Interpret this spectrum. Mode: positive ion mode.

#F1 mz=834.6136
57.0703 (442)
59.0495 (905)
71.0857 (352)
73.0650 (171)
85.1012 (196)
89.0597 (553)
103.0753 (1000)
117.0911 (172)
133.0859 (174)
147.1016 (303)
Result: Ion C41H88NO15+, likely [M+NH4]+ of C41H84O15; structure open. Likely class: Organooxygen compounds. Estimated probability 0.97. It comes off at 5.1 min.
Ranked candidates for C41H84O15 [M+NH4]+: CCCCCCCCCCCCOCCOCCOCCOCCOCCOCCOCCOCCOCCOCCOCCOCCOCCOCCOC (in silico) 0.12 | CCCCCCCCCCCCCOCCOCCOCCOCCOCCOCCOCCOCCOCCOCCOCCOCCOCCOCCO 0.07 | something else 0.81
Peak formulas, by exact mass: 147.1016: C7H15O3+ | 133.0859: C6H13O3+ | 117.0911: C6H13O2+ | 103.0753: C5H11O2+ | 89.0597: C4H9O2+ | 85.1012: C6H13+ | 73.0650: C4H9O+ | 71.0857: C5H11+ | 59.0495: C3H7O+ | 57.0703: C4H9+

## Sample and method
Source given for the study: environmental samples
Acquired on: Q Exactive
Preparation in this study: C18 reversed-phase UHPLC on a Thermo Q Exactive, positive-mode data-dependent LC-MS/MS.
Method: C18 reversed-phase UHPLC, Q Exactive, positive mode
Title: EMP 500 Metabolomics
Keywords: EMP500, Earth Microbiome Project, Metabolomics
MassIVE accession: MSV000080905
